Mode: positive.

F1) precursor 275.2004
57.0704 Th / 1172 [C4H9+], 67.0546 Th / 1429 [C5H7+], 69.0702 Th / 1350 [C5H9+], 80.9480 Th / 997, 81.0699 Th / 1870 [C6H9+ (loss of C12H18O2)], 88.0759 Th / 1906, 91.0544 Th / 3388 [C7H7+ (loss of C11H20O2)], 93.0698 Th / 1852 [C7H9+ (loss of C11H18O2)], 95.0856 Th / 1894 [C7H11+ (loss of C11H16O2)], 96.9622 Th / 768, 105.0698 Th / 3004 [C8H9+ (loss of C10H18O2)], 106.0863 Th / 1320, 107.0856 Th / 3103 [C8H11+ (loss of C10H16O2)], 109.1012 Th / 982 [C8H13+ (loss of C10H14O2)], 119.0858 Th / 1955 [C9H11+ (loss of C9H16O2)], 121.1012 Th / 1357 [C9H13+ (loss of C9H14O2)], 131.0855 Th / 1218 [C10H11+ (loss of C8H16O2)], 133.1011 Th / 4688 [C10H13+ (loss of C8H14O2)], 135.1162 Th / 1201 [C10H15+ (loss of C8H12O2)], 137.0963 Th / 1467 [C9H13O+ (loss of C9H14O)], 139.1117 Th / 3175 [C9H15O+ (loss of C9H12O)], 145.1012 Th / 1891 [C11H13+ (loss of C7H14O2)], 147.1172 Th / 1745 [C11H15+ (loss of C7H12O2)], 159.1168 Th / 1631 [C12H15+ (loss of C6H12O2)], 161.1324 Th / 1284 [C12H17+ (loss of C6H10O2)], 173.1328 Th / 1069 [C13H17+ (loss of C5H10O2)], 175.1476 Th / 913 [C13H19+ (loss of C5H8O2)], 189.0446 Th / 836, 191.1435 Th / 905 [C13H19O+ (loss of C5H8O)], 256.2628 Th / 1111, 257.1892 Th / 1825 [C18H25O+ (loss of H2O)], 275.2002 Th / 10000 [C18H27O2+ precursor]
Call: Composition C18H27O2+; not identified further. Class: Fatty Acyls. (p = 1.00). RT 4.1 min.

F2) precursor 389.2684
89.0597 Th / 457, 93.0697 Th / 290, 95.0854 Th / 408 [C7H11+], 105.0698 Th / 371, 107.0855 Th / 418 [C8H11+], 109.1012 Th / 333, 119.0855 Th / 527 [C9H11+], 121.1011 Th / 288, 133.0862 Th / 287, 133.1010 Th / 549 [C10H13+], 145.1012 Th / 2158 [C11H13+], 147.1168 Th / 5601 [C11H15+], 148.1204 Th / 284, 157.1016 Th / 304, 159.1169 Th / 589 [C12H15+], 161.1325 Th / 799 [C12H17+], 165.1273 Th / 894 [C11H17O+], 171.1170 Th / 327, 185.1320 Th / 330, 197.1325 Th / 533 [C15H17+ (loss of C9H20O4)], 199.1480 Th / 986 [C15H19+ (loss of C9H18O4)], 211.1482 Th / 753 [C16H19+ (loss of C8H18O4)], 213.1639 Th / 1085 [C16H21+ (loss of C8H16O4)], 225.1636 Th / 302, 229.1590 Th / 468 [C16H21O+ (loss of C8H16O3)], 231.1738 Th / 348, 243.1380 Th / 482 [C16H19O2+ (loss of C8H18O2)], 307.2409 Th / 1388 [C23H31+ (loss of CH6O4)], 317.2267 Th / 334, 325.2522 Th / 10000 [C23H33O+ (loss of CH2O2 + H2O)], 326.2555 Th / 994, 335.2369 Th / 1417 [C24H31O+ (loss of 3 H2O)], 353.2476 Th / 2595 [C24H33O2+ (loss of 2 H2O)], 354.2516 Th / 274, 371.2584 Th / 4998 [C24H35O3+ (loss of H2O)], 372.2629 Th / 571
Call: Composition C24H37O4+; not identified further. Class: Steroids and steroid derivatives. (p = 1.00). RT 3.8 min.

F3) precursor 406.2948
119.0853 Th / 220, 133.1009 Th / 221, 145.1012 Th / 1068 [C11H13+], 147.1169 Th / 2625 [C11H15+], 159.1175 Th / 240, 161.1324 Th / 348, 165.1276 Th / 570 [C11H17O+], 199.1477 Th / 381, 211.1483 Th / 293, 213.1635 Th / 359, 229.1584 Th / 229, 245.1532 Th / 201, 307.2412 Th / 784 [C23H31+ (loss of CH9NO4)], 325.2522 Th / 6772 [C23H33O+ (loss of CH7NO3)], 326.2555 Th / 682, 335.2364 Th / 778 [C24H31O+ (loss of H9NO3)], 353.2477 Th / 2119 [C24H33O2+ (loss of 2 H2O + NH3)], 354.2498 Th / 266, 371.2583 Th / 10000 [C24H35O3+ (loss of H2O + NH3)], 372.2611 Th / 949, 389.2687 Th / 1893 [C24H37O4+ (loss of NH3)]
Call: Composition C24H40NO4+; not identified further. Class: Steroids and steroid derivatives. (p = 1.00). RT 3.8 min.

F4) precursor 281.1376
55.0549 Th / 287, 57.0342 Th / 1035 [C3H5O+], 61.0290 Th / 934 [C2H5O2+], 69.0338 Th / 3904 [C4H5O+], 73.0288 Th / 1760 [C3H5O2+], 80.9483 Th / 274, 81.0338 Th / 340, 81.0702 Th / 268, 83.0496 Th / 1006 [C5H7O+ (loss of C10H14O4)], 83.0860 Th / 272, 85.0288 Th / 809 [C4H5O2+ (loss of C11H16O3)], 87.0442 Th / 1918 [C4H7O2+ (loss of C11H14O3)], 89.0599 Th / 378, 91.0392 Th / 1042 [C3H7O3+ (loss of C12H14O2)], 95.0860 Th / 296, 99.0441 Th / 269, 107.0855 Th / 4727 [C8H11+ (loss of C7H10O5)], 109.1015 Th / 329, 111.0444 Th / 914 [C6H7O2+ (loss of C9H14O3)], 119.0862 Th / 494 [C9H11+ (loss of C6H10O5)], 121.1016 Th / 338, 129.0550 Th / 1136 [C6H9O3+ (loss of C9H12O2)], 131.0343 Th / 258, 135.0805 Th / 10000 [C9H11O+ (loss of C6H10O4)], 136.0837 Th / 278, 147.0658 Th / 1099 [C6H11O4+ (loss of C9H10O)], 197.1321 Th / 302, 207.1397 Th / 333, 208.2074 Th / 289, 263.1647 Th / 281
Call: Composition C15H21O5+; not identified further. (p = 1.00). RT 3.9 min.
Candidates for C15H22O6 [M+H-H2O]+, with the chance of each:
Cc1ccc(C2OC(CO)C(O)C(C(O)CO)O2)cc1C 0.27
Cc1ccc(C2OCC(O)C(C(O)C(O)CO)O2)cc1C 0.09
Cc1ccc(C2OCC(O)C(C(O)C(O)CO)O2)c(C)c1 0.07
other 0.57

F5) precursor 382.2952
55.0549 Th / 1609 [C4H7+], 59.0496 Th / 1970 [C3H7O+], 59.0608 Th / 6074, 67.0546 Th / 6968 [C5H7+], 69.0701 Th / 5693 [C5H9+], 71.0495 Th / 1860 [C4H7O+], 73.0287 Th / 6851 [C3H5O2+], 79.0544 Th / 3091 [C6H7+], 81.0699 Th / 9121 [C6H9+], 83.0490 Th / 1553 [C5H7O+], 89.0598 Th / 2377, 91.0544 Th / 6729 [C7H7+], 93.0701 Th / 10000 [C7H9+], 95.0856 Th / 7432 [C7H11+], 97.0648 Th / 2462 [C6H9O+], 105.0698 Th / 3464 [C8H9+], 107.0855 Th / 7002 [C8H11+], 109.1014 Th / 2874 [C8H13+], 117.0694 Th / 2155 [C9H9+], 119.0858 Th / 6768 [C9H11+], 121.1013 Th / 6738 [C9H13+], 131.0857 Th / 1973 [C10H11+], 133.1014 Th / 6934 [C10H13+], 143.0857 Th / 2974 [C11H11+], 145.1014 Th / 2566 [C11H13+], 147.1168 Th / 2046 [C11H15+], 149.0965 Th / 1991 [C10H13O+], 157.1011 Th / 2073 [C12H13+], 159.1169 Th / 2446 [C12H15+], 171.1152 Th / 1967, 173.1328 Th / 1937 [C13H17+], 173.9076 Th / 1479, 177.1299 Th / 1418, 187.1475 Th / 2233 [C14H19+ (loss of C8H21NO4)], 217.1625 Th / 1403, 257.1653 Th / 3132
Call: Likely formula C22H36O4 ([M+NH4]+, ion C22H40NO4+). (p = 0.91). RT 4.0 min.
Candidates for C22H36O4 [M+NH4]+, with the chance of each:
Ciprostene (calcium salt), CCCCCC(O)C=CC1C(O)CC2(C)CC(=CCCCC(=O)O)CC12 0.08
other 0.92

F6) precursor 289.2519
55.0547 Th / 1496 [C4H7+], 67.0546 Th / 1385 [C5H7+], 69.0702 Th / 3444 [C5H9+], 80.9481 Th / 1723, 81.0700 Th / 3335 [C6H9+], 83.0856 Th / 1749 [C6H11+], 85.0650 Th / 773 [C5H9O+], 90.9766 Th / 1495, 93.0699 Th / 1537 [C7H9+ (loss of C13H24O)], 95.0855 Th / 10000 [C7H11+ (loss of C13H22O)], 99.0806 Th / 701 [C6H11O+ (loss of C14H22)], 105.0699 Th / 1935 [C8H9+ (loss of C12H24O)], 107.0855 Th / 2548 [C8H11+ (loss of C12H22O)], 109.1013 Th / 5087 [C8H13+ (loss of C12H20O)], 113.0963 Th / 1325 [C7H13O+ (loss of C13H20)], 119.0855 Th / 4300 [C9H11+ (loss of C11H22O)], 121.1010 Th / 3566 [C9H13+ (loss of C11H20O)], 123.1167 Th / 1560 [C9H15+ (loss of C11H18O)], 127.1117 Th / 1545 [C8H15O+ (loss of C12H18)], 131.0856 Th / 1323 [C10H11+ (loss of C10H22O)], 133.1011 Th / 6998 [C10H13+ (loss of C10H20O)], 135.1167 Th / 1455 [C10H15+ (loss of C10H18O)], 145.1011 Th / 3072 [C11H13+ (loss of C9H20O)], 147.1171 Th / 5593 [C11H15+ (loss of C9H18O)], 149.1322 Th / 1225 [C11H17+ (loss of C9H16O)], 159.1169 Th / 2330 [C12H15+ (loss of C8H18O)], 161.1324 Th / 3610 [C12H17+ (loss of C8H16O)], 173.1326 Th / 1605 [C13H17+ (loss of C7H16O)], 175.1478 Th / 1638 [C13H19+ (loss of C7H14O)], 187.1480 Th / 1495 [C14H19+ (loss of C6H14O)], 189.1637 Th / 2762 [C14H21+ (loss of C6H12O)], 201.1643 Th / 1697 [C15H21+ (loss of C5H12O)], 233.1903 Th / 2315 [C16H25O+ (loss of C4H8)], 247.2047 Th / 2102 [C17H27O+ (loss of C3H6)], 249.1857 Th / 708, 289.2519 Th / 9067 [C20H33O+ precursor]
Call: Composition C20H33O+; not identified further. (p = 1.00). RT 4.3 min.

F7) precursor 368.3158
67.0547 Th / 333, 69.0703 Th / 282, 71.0494 Th / 218, 81.0701 Th / 997 [C6H9+], 85.0648 Th / 524 [C5H9O+], 93.0699 Th / 323, 95.0856 Th / 934 [C7H11+], 99.0805 Th / 518 [C6H11O+], 107.0857 Th / 522 [C8H11+], 109.1012 Th / 10000 [C8H13+], 110.1045 Th / 408, 111.0804 Th / 218, 119.0856 Th / 487 [C9H11+], 121.1012 Th / 492 [C9H13+], 123.1169 Th / 450 [C9H15+], 127.1117 Th / 3079 [C8H15O+], 133.1012 Th / 281, 135.1170 Th / 565 [C10H15+], 137.0961 Th / 774 [C9H13O+], 139.1118 Th / 679 [C9H15O+], 147.1168 Th / 342, 149.1326 Th / 1329 [C11H17+], 153.1277 Th / 253, 159.1167 Th / 416 [C12H15+], 161.1326 Th / 387, 167.1430 Th / 255, 173.1174 Th / 332, 173.1327 Th / 253, 175.1483 Th / 442 [C13H19+ (loss of C9H23NO3)], 211.1685 Th / 285, 213.1640 Th / 349, 269.2262 Th / 875 [C20H29+ (loss of C2H13NO3)], 287.2365 Th / 1062 [C20H31O+ (loss of C2H11NO2)], 305.2473 Th / 439 [C20H33O2+ (loss of C2H9NO)], 323.2578 Th / 1007 [C20H35O3+ (loss of C2H7N)]
Call: Likely formula C22H38O3 ([M+NH4]+, ion C22H42NO3+). (p = 0.95). RT 3.9 min.

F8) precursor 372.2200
73.0287 Th / 4141 [C3H5O2+], 81.0701 Th / 322, 83.0855 Th / 224, 89.0597 Th / 10000 [C4H9O2+], 90.0631 Th / 257, 95.0857 Th / 652 [C7H11+], 107.0699 Th / 270, 107.0856 Th / 262, 119.0858 Th / 201, 121.1013 Th / 527 [C9H13+], 133.0859 Th / 6230 [C6H13O3+], 135.1171 Th / 337, 149.1323 Th / 309, 161.1324 Th / 260, 175.1480 Th / 213, 177.1123 Th / 1685 [C8H17O4+ (loss of C7H17NO5)], 189.1633 Th / 223, 261.1848 Th / 292, 290.2183 Th / 229, 327.2005 Th / 2113 [C14H31O8+ (loss of CH3NO)], 355.1952 Th / 212
Call: Likely formula C15H30O9 ([M+NH4]+, ion C15H34NO9+). Class: Carboxylic acids and derivatives. (p = 0.97). RT 4.2 min.
Candidates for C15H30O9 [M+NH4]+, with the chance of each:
O=COCCOCCOCCOCCOCCOCCOCCO (in silico) 0.22
O=C(O)CCOCCOCCOCCOCCOCCOCCO 0.05
other 0.73

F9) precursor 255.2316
55.0548 Th / 1388 [C4H7+], 57.0703 Th / 6206 [C4H9+ (loss of C12H22O2)], 67.0546 Th / 1162 [C5H7+ (loss of C11H24O2)], 69.0702 Th / 5845 [C5H9+ (loss of C11H22O2)], 71.0857 Th / 4119 [C5H11+ (loss of C11H20O2)], 79.0548 Th / 934 [C6H7+ (loss of C10H24O2)], 80.9481 Th / 721, 81.0699 Th / 5659 [C6H9+ (loss of C10H22O2)], 83.0856 Th / 4866 [C6H11+ (loss of C10H20O2)], 85.1012 Th / 980 [C6H13+ (loss of C10H18O2)], 87.0442 Th / 7109 [C4H7O2+ (loss of C12H24)], 89.0599 Th / 10000, 93.0701 Th / 4026 [C7H9+ (loss of C9H22O2)], 95.0855 Th / 6738 [C7H11+ (loss of C9H20O2)], 97.0649 Th / 2817 [C6H9O+ (loss of C10H22O)], 97.1014 Th / 4441 [C7H13+ (loss of C9H18O2)], 107.0858 Th / 2791 [C8H11+ (loss of C8H20O2)], 109.1015 Th / 3779 [C8H13+ (loss of C8H18O2)], 111.0806 Th / 1311 [C7H11O+ (loss of C9H20O)], 121.1013 Th / 3818 [C9H13+ (loss of C7H18O2)], 123.1170 Th / 2225 [C9H15+ (loss of C7H16O2)], 125.0959 Th / 1377 [C8H13O+ (loss of C8H18O)], 131.0704 Th / 751, 133.0862 Th / 4436, 135.1168 Th / 3933 [C10H15+ (loss of C6H16O2)], 139.1119 Th / 1060 [C9H15O+ (loss of C7H16O)], 149.1328 Th / 3782, 153.1270 Th / 1191 [C10H17O+ (loss of C6H14O)], 163.1486 Th / 2600, 195.1384 Th / 4661, 219.2106 Th / 4580 [C16H27+ (loss of 2 H2O)], 232.9282 Th / 1010, 237.1857 Th / 837, 237.2211 Th / 2393 [C16H29O+ (loss of H2O)], 239.1486 Th / 5659, 250.9387 Th / 717
Call: Likely formula C16H30O2 ([M+H]+, ion C16H31O2+). (p = 0.74). RT 4.2 min.

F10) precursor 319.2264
55.0547 Th / 3179 [C4H7+], 56.0500 Th / 2366, 67.0545 Th / 3762 [C5H7+], 69.0701 Th / 4370 [C5H9+], 79.0543 Th / 3403 [C6H7+], 81.0700 Th / 6719 [C6H9+], 83.0493 Th / 2891 [C5H7O+], 83.0857 Th / 3118 [C6H11+], 84.0444 Th / 5225, 86.0600 Th / 1953, 91.0543 Th / 3481 [C7H7+], 93.0699 Th / 5288 [C7H9+], 95.0856 Th / 4607 [C7H11+], 99.0803 Th / 1707 [C6H11O+], 105.0699 Th / 4021 [C8H9+], 107.0856 Th / 6050 [C8H11+], 109.0648 Th / 1937 [C7H9O+], 109.1011 Th / 4280 [C8H13+], 117.0700 Th / 3438 [C9H9+], 119.0856 Th / 5312 [C9H11+], 121.1014 Th / 3137 [C9H13+ (loss of C11H18O3)], 122.1089 Th / 2050, 123.1168 Th / 9360 [C9H15+ (loss of C11H16O3)], 125.0961 Th / 4851 [C8H13O+ (loss of C12H18O2)], 129.0698 Th / 1649 [C10H9+ (loss of C10H22O3)], 131.0854 Th / 5166 [C10H11+ (loss of C10H20O3)], 133.1012 Th / 4883 [C10H13+ (loss of C10H18O3)], 145.1012 Th / 5225 [C11H13+ (loss of C9H18O3)], 147.1167 Th / 4338 [C11H15+ (loss of C9H16O3)], 159.1171 Th / 4326 [C12H15+ (loss of C8H16O3)], 161.0961 Th / 1964 [C11H13O+ (loss of C9H18O2)], 173.1328 Th / 3264 [C13H17+ (loss of C7H14O3)], 185.1329 Th / 2805 [C14H17+ (loss of C6H14O3)], 283.2050 Th / 2147 [C20H27O+ (loss of 2 H2O)], 301.2159 Th / 10000 [C20H29O2+ (loss of H2O)], 319.2253 Th / 3555 [C20H31O3+ precursor]
Call: Composition C20H31O3+; not identified further. (p = 1.00). RT 3.9 min.

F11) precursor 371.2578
73.0288 Th / 1650 [C3H5O2+], 81.0702 Th / 753 [C6H9+], 87.0441 Th / 643 [C4H7O2+], 89.0597 Th / 8809, 93.0700 Th / 662 [C7H9+], 95.0855 Th / 948 [C7H11+], 105.0700 Th / 751 [C8H9+], 107.0856 Th / 926 [C8H11+], 109.1010 Th / 629 [C8H13+], 119.0853 Th / 1139 [C9H11+], 133.0859 Th / 4778, 133.1010 Th / 952 [C10H13+], 135.1168 Th / 467 [C10H15+], 145.1013 Th / 4146 [C11H13+], 147.1169 Th / 9214 [C11H15+], 148.1201 Th / 525, 157.1015 Th / 651 [C12H13+], 159.1173 Th / 906 [C12H15+], 161.1326 Th / 1395 [C12H17+], 165.1281 Th / 1005 [C11H17O+], 171.1169 Th / 483 [C13H15+], 173.1329 Th / 462 [C13H17+ (loss of C11H18O3)], 177.1122 Th / 945, 197.1324 Th / 878 [C15H17+ (loss of C9H18O3)], 199.1480 Th / 1281 [C15H19+ (loss of C9H16O3)], 211.1484 Th / 1422 [C16H19+ (loss of C8H16O3)], 213.1647 Th / 1100 [C16H21+ (loss of C8H14O3)], 243.1375 Th / 573 [C16H19O2+ (loss of C8H16O)], 268.2636 Th / 727, 307.2408 Th / 1368 [C23H31+ (loss of CH2O2 + H2O)], 325.2523 Th / 10000 [C23H33O+ (loss of CH2O2)], 326.2552 Th / 1274, 327.2007 Th / 664, 335.2377 Th / 1598 [C24H31O+ (loss of 2 H2O)], 353.2471 Th / 2262 [C24H33O2+ (loss of H2O)], 371.2596 Th / 3792 [C24H35O3+ precursor]
Call: Composition C24H35O3+; not identified further. (p = 1.00). RT 3.9 min.
Candidates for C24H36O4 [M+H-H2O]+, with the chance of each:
3,12-Diketocholanic acid, CC(CCC(=O)O)C1CCC2C3CCC4CC(=O)CCC4(C)C3CC(=O)C12C 0.26
other 0.74

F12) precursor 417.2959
57.0704 Th / 249, 60.0448 Th / 1519 [C2H6NO+], 67.0546 Th / 429 [C5H7+], 69.0702 Th / 386, 73.0287 Th / 2927 [C3H5O2+], 81.0702 Th / 451 [C6H9+], 83.0856 Th / 541 [C6H11+], 89.0597 Th / 3523, 90.0632 Th / 381, 93.0700 Th / 381, 95.0855 Th / 402 [C7H11+], 97.1012 Th / 511 [C7H13+], 106.0498 Th / 5703 [C3H8NO3+], 107.0854 Th / 383, 116.0342 Th / 1245 [C4H6NO3+], 119.0852 Th / 2039 [C9H11+], 120.0888 Th / 1127, 121.1009 Th / 415 [C9H13+], 123.1165 Th / 270, 131.0859 Th / 425 [C10H11+], 133.0858 Th / 2737, 135.1168 Th / 511 [C10H15+], 145.0608 Th / 10000 [C5H9N2O3+], 163.0712 Th / 1199 [C5H11N2O4+], 175.1486 Th / 435 [C13H19+], 177.1125 Th / 380, 205.1071 Th / 269, 237.2210 Th / 2086 [C16H29O+ (loss of C5H12N2O5)], 266.2471 Th / 1224 [C17H32NO+ (loss of C4H9NO5)], 284.2586 Th / 1117 [C17H34NO2+ (loss of C4H7NO4)], 312.2519 Th / 3262 [C18H34NO3+ (loss of C3H7NO3)], 381.2755 Th / 1890 [C21H37N2O4+ (loss of 2 H2O)], 399.2847 Th / 2502 [C21H39N2O5+ (loss of H2O)]
Call: Likely formula C21H40N2O6 ([M+H]+, ion C21H41N2O6+). Class: Carboxylic acids and derivatives. (p = 0.95). RT 4.2 min.
Candidates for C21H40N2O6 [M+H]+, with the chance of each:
CCCCCCCCCCCCCC(O)CC(=O)NCC(=O)NC(CO)C(=O)O (in silico) 0.15
CC(C)CCCCCCCCCCC(O)CC(=O)NCC(=O)NC(CO)C(=O)O (in silico) 0.06
other 0.79

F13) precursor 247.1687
57.0704 Th / 312, 69.0702 Th / 2429 [C5H9+ (loss of C11H14O2)], 79.0543 Th / 397, 81.0699 Th / 360, 91.0541 Th / 688 [C7H7+ (loss of C9H16O2)], 93.0700 Th / 845 [C7H9+ (loss of C9H14O2)], 95.0855 Th / 1028 [C7H11+ (loss of C9H12O2)], 105.0699 Th / 1486 [C8H9+ (loss of C8H14O2)], 107.0855 Th / 1361 [C8H11+ (loss of C8H12O2)], 109.1010 Th / 748 [C8H13+ (loss of C8H10O2)], 117.0698 Th / 4294 [C9H9+ (loss of C7H14O2)], 119.0856 Th / 792 [C9H11+ (loss of C7H12O2)], 121.0646 Th / 380, 121.1012 Th / 338, 122.0962 Th / 359, 124.0869 Th / 5938, 131.0856 Th / 6938 [C10H11+ (loss of C6H12O2)], 132.0889 Th / 340, 133.1014 Th / 378, 139.0752 Th / 518 [C8H11O2+ (loss of C8H12)], 145.1012 Th / 4531 [C11H13+ (loss of C5H10O2)], 146.1044 Th / 333, 149.0596 Th / 482 [C9H9O2+ (loss of C7H14)], 159.1169 Th / 698 [C12H15+ (loss of C4H8O2)], 173.1329 Th / 391, 177.0913 Th / 534 [C11H13O2+ (loss of C5H10)], 179.1063 Th / 326, 185.1327 Th / 451 [C14H17+ (loss of C2H6O2)], 187.1481 Th / 10000 [C14H19+ (loss of C2H4O2)], 188.1520 Th / 659, 191.1068 Th / 2668 [C12H15O2+ (loss of C4H8)], 201.1636 Th / 1475 [C15H21+ (loss of CH2O2)], 229.1602 Th / 611, 247.1691 Th / 2944 [C16H23O2+ precursor]
Call: Composition C16H23O2+; not identified further. (p = 1.00). RT 4.1 min.

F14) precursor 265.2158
59.0610 Th / 461, 67.0547 Th / 1016 [C5H7+ (loss of C12H22O2)], 73.0292 Th / 647 [C3H5O2+ (loss of C14H24)], 79.0546 Th / 1007 [C6H7+ (loss of C11H22O2)], 80.9482 Th / 849, 81.0700 Th / 10000 [C6H9+ (loss of C11H20O2)], 87.0442 Th / 4338 [C4H7O2+ (loss of C13H22)], 91.0540 Th / 701 [C7H7+ (loss of C10H22O2)], 93.0696 Th / 2019 [C7H9+ (loss of C10H20O2)], 95.0855 Th / 7832 [C7H11+ (loss of C10H18O2)], 97.1016 Th / 622 [C7H13+ (loss of C10H16O2)], 105.0698 Th / 929 [C8H9+ (loss of C9H20O2)], 107.0855 Th / 1313 [C8H11+ (loss of C9H18O2)], 109.1013 Th / 3521 [C8H13+ (loss of C9H16O2)], 121.1011 Th / 2295 [C9H13+ (loss of C8H16O2)], 122.1047 Th / 635, 123.1171 Th / 2284 [C9H15+ (loss of C8H14O2)], 131.0860 Th / 688 [C10H11+ (loss of C7H18O2)], 137.1324 Th / 721 [C10H17+ (loss of C7H12O2)], 147.1167 Th / 687 [C11H15+ (loss of C6H14O2)], 149.1326 Th / 726 [C11H17+ (loss of C6H12O2)], 151.1105 Th / 499, 154.1104 Th / 518, 159.1170 Th / 888, 248.8136 Th / 541, 265.2165 Th / 2515 [C17H29O2+ precursor]
Call: Composition C17H29O2+; not identified further. Class: Fatty Acyls. (p = 1.00). RT 4.2 min.

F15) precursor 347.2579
55.0547 Th / 1981 [C4H7+], 67.0545 Th / 4309 [C5H7+], 69.0702 Th / 3464 [C5H9+], 79.0543 Th / 3206 [C6H7+], 81.0700 Th / 6538 [C6H9+], 83.0855 Th / 1775 [C6H11+], 91.0541 Th / 3101 [C7H7+], 93.0698 Th / 5010 [C7H9+], 95.0855 Th / 5161 [C7H11+], 97.0647 Th / 1823 [C6H9O+], 105.0697 Th / 3926 [C8H9+], 107.0858 Th / 3611 [C8H11+], 109.0645 Th / 1674 [C7H9O+], 109.1013 Th / 2842 [C8H13+], 117.0699 Th / 5024 [C9H9+], 119.0858 Th / 4268 [C9H11+], 121.1013 Th / 3899 [C9H13+], 129.0701 Th / 1598 [C10H9+], 131.0854 Th / 6758 [C10H11+], 133.1012 Th / 4661 [C10H13+], 135.1166 Th / 2292 [C10H15+], 143.0855 Th / 1582 [C11H11+], 145.1011 Th / 6479 [C11H13+], 147.1165 Th / 3325 [C11H15+], 157.1011 Th / 2075 [C12H13+ (loss of C10H22O3)], 159.1168 Th / 5474 [C12H15+ (loss of C10H20O3)], 161.1322 Th / 1705 [C12H17+ (loss of C10H18O3)], 171.1167 Th / 3005 [C13H15+ (loss of C9H20O3)], 173.1326 Th / 4773 [C13H17+ (loss of C9H18O3)], 185.1327 Th / 2227 [C14H17+ (loss of C8H18O3)], 187.1480 Th / 1593 [C14H19+ (loss of C8H16O3)], 199.1489 Th / 1602 [C15H19+ (loss of C7H16O3)], 275.2007 Th / 2421 [C18H27O2+ (loss of C4H8O)], 311.2361 Th / 2109 [C22H31O+ (loss of 2 H2O)], 329.2468 Th / 10000 [C22H33O2+ (loss of H2O)], 347.2570 Th / 6050 [C22H35O3+ precursor]
Call: Composition C22H35O3+; not identified further. (p = 1.00). RT 4.3 min.

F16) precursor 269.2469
55.0548 Th / 2703 [C4H7+], 57.0703 Th / 10000 [C4H9+], 67.0545 Th / 734 [C5H7+], 69.0701 Th / 8667 [C5H9+], 71.0858 Th / 7925 [C5H11+ (loss of C12H22O2)], 73.0286 Th / 3674 [C3H5O2+ (loss of C14H28)], 79.0543 Th / 899 [C6H7+ (loss of C11H26O2)], 80.9481 Th / 2788, 81.0701 Th / 5000 [C6H9+ (loss of C11H24O2)], 83.0857 Th / 7710 [C6H11+ (loss of C11H22O2)], 85.1012 Th / 4268 [C6H13+ (loss of C11H20O2)], 87.0443 Th / 808 [C4H7O2+ (loss of C13H26)], 89.0597 Th / 950, 93.0699 Th / 2242 [C7H9+ (loss of C10H24O2)], 95.0855 Th / 3706 [C7H11+ (loss of C10H22O2)], 97.0648 Th / 1119 [C6H9O+ (loss of C11H24O)], 97.1010 Th / 7183 [C7H13+ (loss of C10H20O2)], 98.9843 Th / 5088, 100.9883 Th / 836, 107.0850 Th / 1774 [C8H11+ (loss of C9H22O2)], 109.1013 Th / 3105 [C8H13+ (loss of C9H20O2)], 111.0803 Th / 2231 [C7H11O+ (loss of C10H22O)], 111.1170 Th / 3362 [C8H15+ (loss of C9H18O2)], 121.1011 Th / 3047 [C9H13+ (loss of C8H20O2)], 123.1168 Th / 2729 [C9H15+ (loss of C8H18O2)], 125.0961 Th / 1191 [C8H13O+ (loss of C9H20O)], 135.1166 Th / 2271 [C10H15+ (loss of C7H18O2)], 137.1326 Th / 1159 [C10H17+ (loss of C7H16O2)], 139.1113 Th / 868 [C9H15O+ (loss of C8H18O)], 149.1325 Th / 2578, 153.1278 Th / 1240 [C10H17O+ (loss of C7H16O)], 163.1486 Th / 3271, 167.1431 Th / 1026 [C11H19O+ (loss of C6H14O)], 177.1637 Th / 2881, 233.2255 Th / 3552 [C17H29+ (loss of 2 H2O)], 251.2384 Th / 2213
Call: Composition C17H33O2+; not identified further. Class: Fatty Acyls. (p = 1.00). RT 4.3 min.
Candidates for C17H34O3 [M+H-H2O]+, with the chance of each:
methyl 7-hydroxyhexadecanoate, CCCCCCCCCC(O)CCCCCC(=O)OC 0.07
methyl 10-hydroxyhexadecanoate, CCCCCCC(O)CCCCCCCCC(=O)OC 0.07
methyl 8-hydroxyhexadecanoate, CCCCCCCCC(O)CCCCCCC(=O)OC 0.06
methyl 6-hydroxyhexadecanoate, CCCCCCCCCCC(O)CCCCC(=O)OC 0.05
methyl 9-hydroxyhexadecanoate, CCCCCCCC(O)CCCCCCCC(=O)OC 0.03
other 0.72

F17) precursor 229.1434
57.0703 Th / 2386 [C4H9+ (loss of C8H12O4)], 81.0702 Th / 220, 99.0076 Th / 10000 [C4H3O3+ (loss of C8H18O)], 117.0183 Th / 2786 [C4H5O4+ (loss of C8H16)], 229.1404 Th / 206
Call: Likely formula C12H20O4 ([M+H]+, ion C12H21O4+). Class: Fatty Acyls. (p = 0.99). RT 4.2 min.
Candidates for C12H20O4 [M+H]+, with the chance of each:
bis(2-methylpropyl) (E)-but-2-enedioate, CC(C)COC(=O)C=CC(=O)OCC(C)C 0.30
Dibutyl maleate, CCCCOC(=O)C=CC(=O)OCCCC 0.29
bis(2-methylpropyl) 2-methylidenepropanedioate, C=C(C(=O)OCC(C)C)C(=O)OCC(C)C 0.05
other 0.36

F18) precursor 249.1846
57.0704 Th / 1050 [C4H9+ (loss of C12H16O2)], 67.0545 Th / 658 [C5H7+ (loss of C11H18O2)], 69.0702 Th / 1656 [C5H9+ (loss of C11H16O2)], 71.0859 Th / 928 [C5H11+ (loss of C11H14O2)], 73.0286 Th / 350, 79.0545 Th / 666 [C6H7+ (loss of C10H18O2)], 80.9479 Th / 855, 81.0700 Th / 1210 [C6H9+ (loss of C10H16O2)], 91.0541 Th / 1111 [C7H7+ (loss of C9H18O2)], 93.0698 Th / 976 [C7H9+ (loss of C9H16O2)], 95.0854 Th / 1070 [C7H11+ (loss of C9H14O2)], 105.0697 Th / 999 [C8H9+ (loss of C8H16O2)], 107.0854 Th / 992 [C8H11+ (loss of C8H14O2)], 109.1011 Th / 688 [C8H13+ (loss of C8H12O2)], 119.0856 Th / 2791 [C9H11+ (loss of C7H14O2)], 121.0649 Th / 232, 121.1012 Th / 925 [C9H13+ (loss of C7H12O2)], 124.0868 Th / 1064, 125.0904 Th / 629, 131.0853 Th / 997 [C10H11+ (loss of C6H14O2)], 133.1012 Th / 9702 [C10H13+ (loss of C6H12O2)], 134.1048 Th / 212, 135.1166 Th / 285, 147.1166 Th / 2299 [C11H15+ (loss of C5H10O2)], 161.0959 Th / 829 [C11H13O+ (loss of C5H12O)], 162.0431 Th / 1655, 175.1118 Th / 1287 [C12H15O+ (loss of C4H10O)], 179.1065 Th / 2456 [C11H15O2+ (loss of C5H10)], 187.1479 Th / 640 [C14H19+ (loss of C2H6O2)], 189.1637 Th / 10000 [C14H21+ (loss of C2H4O2)], 190.0971 Th / 255, 190.1676 Th / 324, 193.1223 Th / 2969 [C12H17O2+ (loss of C4H8)], 203.1786 Th / 622 [C15H23+ (loss of CH2O2)], 231.1743 Th / 1063 [C16H23O+ (loss of H2O)], 249.1848 Th / 3835 [C16H25O2+ precursor]
Call: Composition C16H25O2+; not identified further. (p = 1.00). RT 4.3 min.

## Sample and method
Source given for the study: environmental samples
MS platform: Q Exactive
Preparation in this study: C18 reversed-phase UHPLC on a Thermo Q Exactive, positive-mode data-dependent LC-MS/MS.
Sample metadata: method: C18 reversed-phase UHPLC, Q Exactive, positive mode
Dataset: EMP 500 Metabolomics
